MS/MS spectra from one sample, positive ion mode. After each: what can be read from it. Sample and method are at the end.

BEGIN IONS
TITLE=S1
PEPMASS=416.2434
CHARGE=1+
84.0445 41 C4H6NO+
152.0343 67 C7H6NO3+
173.1326 44 C13H17+
188.0555 100 C7H10NO5+
210.1127 64 C11H16NO3+
229.1952 37 C17H25+
370.2379 59 C23H32NO3+ (loss of CH2O2)
380.2221 36 C24H30NO3+ (loss of 2 H2O)
398.2321 49 C24H32NO4+ (loss of H2O)
416.2439 52 C24H34NO5+ (precursor)
END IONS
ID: Likely formula C24H33NO5 ([M+H]+, ion C24H34NO5+). Confidence 0.99. tR 5.1 min.

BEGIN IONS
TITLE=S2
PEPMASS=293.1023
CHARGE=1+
95.0856 5
201.0912 8 C13H13O2+ (loss of C2H4O4)
211.0755 4 C14H11O2+ (loss of CH6O4)
213.0910 6 C14H13O2+ (loss of CH4O4)
229.0861 24 C14H13O3+ (loss of CH2O2 + H2O)
231.1018 5 C14H15O3+ (loss of CH2O3)
239.0702 11 C15H11O3+ (loss of 3 H2O)
257.0810 100 C15H13O4+ (loss of 2 H2O)
258.0844 9
275.0916 28 C15H15O5+ (loss of H2O)
END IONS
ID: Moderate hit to Altenuene, COc1cc(O)c2c(c1)C1=CC(O)C(O)CC1(C)OC2=O; C15H16O6 as [M+H]+. The formula is firmer than the structure. (Organoheterocyclic compounds > Benzopyrans). tR 4.9 min.

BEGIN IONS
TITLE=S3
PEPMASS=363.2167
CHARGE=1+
123.0441 58 C7H7O2+
147.1169 34 C11H15+
187.1483 46 C14H19+
205.1588 34 C14H21O+
223.1691 34 C14H23O2+
309.1850 35 C21H25O2+ (loss of 3 H2O)
321.1809 39
327.1955 70 C21H27O3+ (loss of 2 H2O)
345.2058 83 C21H29O4+ (loss of H2O)
363.2174 100 C21H31O5+ (precursor)
END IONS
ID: The ion is C21H31O5+. Likely class: Prenol lipids. Confidence 1.00. tR 4.8 min.

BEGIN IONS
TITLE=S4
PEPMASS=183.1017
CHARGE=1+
55.0546 4 C4H7+
111.0442 13 C6H7O2+ (loss of C4H8O)
123.0441 12 C7H7O2+ (loss of C3H8O)
123.0805 3 C8H11O+ (loss of C2H4O2)
125.0598 9 C7H9O2+ (loss of C3H6O)
139.0755 12 C8H11O2+ (loss of C2H4O)
165.0911 12 C10H13O2+ (loss of H2O)
166.0853 3
167.0704 8 C9H11O3+ (loss of CH4)
183.1017 100 C10H15O3+ (precursor)
END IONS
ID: Likely formula C10H14O3 ([M+H]+, ion C10H15O3+). Confidence 0.86. tR 4.6 min.

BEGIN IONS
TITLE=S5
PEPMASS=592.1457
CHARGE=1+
231.0655 28 C13H11O4+
259.0618 13
272.0920 77 C15H14NO4+
298.0711 100 C16H12NO5+
307.0603 31 C18H11O5+
485.1235 25 C28H21O8+
513.1187 15 C29H21O9+ (loss of CH5NO3)
529.1153 13
539.0978 15 C30H19O10+ (loss of 2 H2O + NH3)
557.1078 86 C30H21O11+ (loss of H2O + NH3)
END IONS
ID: The ion is C30H26NO12+. Confidence 0.97. tR 4.8 min.

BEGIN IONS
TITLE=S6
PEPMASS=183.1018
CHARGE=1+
111.0441 8
123.0441 23 C7H7O2+ (loss of C3H8O)
125.0598 7 C7H9O2+ (loss of C3H6O)
139.0755 7 C8H11O2+ (loss of C2H4O)
141.0547 87 C7H9O3+ (loss of C3H6)
142.0582 4
165.0911 21 C10H13O2+ (loss of H2O)
167.0704 5
183.1017 100 C10H15O3+ (precursor)
END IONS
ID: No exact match. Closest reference: 2-Methyl-5-(prop-1-en-2-yl)cyclohex-3-enone, C=C(C)C1C=CC(C)C(=O)C1 ([M+H]+ 151.1117), shifted by +31.9898 (+O2). Formula C10H14O3, [M+H]+. The scaffold is a hypothesis. tR 4.8 min.

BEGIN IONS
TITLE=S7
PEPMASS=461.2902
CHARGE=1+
85.0649 27 C5H9O+
113.0598 20 C6H9O2+
265.1590 23
283.1695 16 C19H23O2+
407.2581 51 C27H35O3+ (loss of 3 H2O)
425.2686 100 C27H37O4+ (loss of 2 H2O)
426.2722 19
443.2788 59 C27H39O5+ (loss of H2O)
444.1087 27
461.2895 78 C27H41O6+ (precursor)
END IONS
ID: The ion is C27H41O6+. Confidence 1.00. tR 5.0 min.

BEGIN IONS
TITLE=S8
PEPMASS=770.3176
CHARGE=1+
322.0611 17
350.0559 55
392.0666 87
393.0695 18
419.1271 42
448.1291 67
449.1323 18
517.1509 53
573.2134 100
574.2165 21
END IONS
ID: No confident match or formula. tR 5.0 min.

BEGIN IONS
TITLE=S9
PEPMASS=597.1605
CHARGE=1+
203.0704 10 C12H11O3+
231.0653 8 C13H11O4+
243.0654 16 C14H11O4+
247.0603 12 C13H11O5+
255.0654 22 C15H11O4+
275.0553 9 C14H11O6+
287.0915 15 C16H15O5+
303.0865 9 C16H15O6+
579.1497 39 C30H27O12+ (loss of H2O)
597.1611 100 C30H29O13+ (precursor)
END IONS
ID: The ion is C30H29O13+. Confidence 0.93. tR 4.7 min.

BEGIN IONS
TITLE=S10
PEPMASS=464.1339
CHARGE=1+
85.0649 30 C5H9O+
113.0598 24 C6H9O2+
400.1181 38 C24H18NO5+ (loss of CH2O2 + H2O)
409.2729 25
410.1024 30 C25H16NO5+ (loss of 3 H2O)
427.2824 37
428.1129 100 C25H18NO6+ (loss of 2 H2O)
445.2943 35
446.1236 62 C25H20NO7+ (loss of H2O)
464.1339 87 C25H22NO8+ (precursor)
END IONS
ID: Likely formula C25H21NO8 ([M+H]+, ion C25H22NO8+). Confidence 0.95. tR 5.1 min.
Chance of each structure for C25H21NO8 [M+H]+: 0.05 Cc1cc2cc3c(c(O)c2c(=O)[nH]1)-c1c(c(O)c2oc4c(c(=O)c2c1O)C(O)CCC4O)CC3 (in silico) | 0.05 COc1c2c(c(O)c3c(=O)c4c(oc13)C(O)CCC4O)-c1c(cc3cc[nH]c(=O)c3c1O)CC2 (in silico) | 0.90 not listed

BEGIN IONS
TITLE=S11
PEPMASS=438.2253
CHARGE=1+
69.0701 1 C5H9+
81.0701 1 C6H9+
95.0857 1 C7H11+
119.0856 2 C9H11+
210.0376 4 C7H9NNaO5+
265.1589 1 C19H21O+
394.1990 27 C22H29NNaO4+ (loss of C2H4O)
395.2022 4
402.1912 1
438.2252 100 C24H33NNaO5+ (precursor)
END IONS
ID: Likely formula C24H33NO5 ([M+Na]+, ion C24H33NNaO5+). Confidence 0.92. tR 5.0 min.

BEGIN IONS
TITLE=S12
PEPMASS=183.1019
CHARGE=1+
55.0546 3 C4H7+
111.0442 11 C6H7O2+ (loss of C4H8O)
123.0442 15 C7H7O2+ (loss of C3H8O)
125.0598 9 C7H9O2+ (loss of C3H6O)
139.0755 10 C8H11O2+ (loss of C2H4O)
141.0547 25 C7H9O3+ (loss of C3H6)
165.0911 15 C10H13O2+ (loss of H2O)
166.0850 3
167.0704 6 C9H11O3+ (loss of CH4)
183.1018 100 C10H15O3+ (precursor)
END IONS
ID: Likely formula C10H14O3 ([M+H]+, ion C10H15O3+). Confidence 0.92. tR 5.0 min.

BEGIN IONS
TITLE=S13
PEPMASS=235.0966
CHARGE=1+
161.0962 13 C11H13O+ (loss of C2H2O3)
161.1326 5
174.0678 6
175.0755 22 C11H11O2+ (loss of C2H4O2)
185.0599 11 C12H9O2+ (loss of CH6O2)
189.0911 25 C12H13O2+ (loss of CH2O2)
191.0704 46 C11H11O3+ (loss of C2H4O)
217.0860 71 C13H13O3+ (loss of H2O)
218.0900 5
235.0968 100 C13H15O4+ (precursor)
END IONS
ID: Likely formula C13H14O4 ([M+H]+, ion C13H15O4+). Confidence 0.84. tR 4.7 min.

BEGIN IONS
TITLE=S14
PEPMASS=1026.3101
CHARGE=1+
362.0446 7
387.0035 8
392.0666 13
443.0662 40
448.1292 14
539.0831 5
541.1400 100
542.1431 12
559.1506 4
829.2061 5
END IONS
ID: Unknown. tR 4.9 min.

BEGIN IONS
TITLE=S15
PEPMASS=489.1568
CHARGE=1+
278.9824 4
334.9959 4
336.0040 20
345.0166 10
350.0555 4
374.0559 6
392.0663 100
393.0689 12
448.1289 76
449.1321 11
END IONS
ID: No confident match or formula. tR 4.7 min.

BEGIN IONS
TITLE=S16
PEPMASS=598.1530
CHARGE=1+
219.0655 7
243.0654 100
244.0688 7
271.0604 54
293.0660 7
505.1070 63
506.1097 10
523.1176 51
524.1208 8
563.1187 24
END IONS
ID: No confident match or formula. tR 5.1 min.

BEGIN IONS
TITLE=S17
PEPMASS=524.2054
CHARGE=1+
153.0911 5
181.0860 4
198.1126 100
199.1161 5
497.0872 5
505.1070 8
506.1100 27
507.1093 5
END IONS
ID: No annotation. tR 4.9 min.

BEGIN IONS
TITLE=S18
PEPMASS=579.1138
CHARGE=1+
123.0442 63 C7H7O2+
169.0497 42 C8H9O4+
193.0498 41 C10H9O4+
219.0654 40 C12H11O4+
297.0763 58 C17H13O5+
325.0344 100 C17H9O7+
351.1205 40
499.1028 82 C28H19O9+ (loss of CH4O4)
515.0972 40 C28H19O10+ (loss of CH2O2 + H2O)
543.0908 63 C29H19O11+ (loss of 2 H2O)
END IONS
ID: Likely formula C29H22O13 ([M+H]+, ion C29H23O13+). Confidence 0.97. tR 5.0 min.

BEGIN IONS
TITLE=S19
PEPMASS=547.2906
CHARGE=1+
85.0648 40 C5H9O+
113.0597 25 C6H9O2+
123.0805 28 C8H11O+
283.1695 32 C19H23O2+
311.2005 23 C21H27O2+
313.2162 29 C21H29O2+
337.2162 31 C23H29O2+
407.2581 69 C27H35O3+
425.2686 100 C27H37O4+
547.2901 42 C30H43O9+ (precursor)
END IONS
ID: Tentative composition C30H43O9+. Confidence 0.59. tR 4.8 min.

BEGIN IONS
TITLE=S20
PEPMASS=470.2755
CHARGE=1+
81.0700 36 C6H9+
109.0649 34 C7H9O+
121.1013 73 C9H13+
127.0391 54 C6H7O3+
145.1013 46 C11H13+
185.1327 36 C14H17+
252.1106 48
263.2009 100 C17H27O2+
308.1732 75
470.2822 36
END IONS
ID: Likely formula C24H36O8 ([M+NH4]+, ion C24H40NO8+). Confidence 0.97. tR 5.0 min.

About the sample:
Organism: Alternaria
MS platform: Q Exactive
Extract: ethyl acetate
Material: fungal culture extract
Time: 3 weeks
Method: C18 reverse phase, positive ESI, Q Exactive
Project: Chemical and Genetic Fungal Diversity
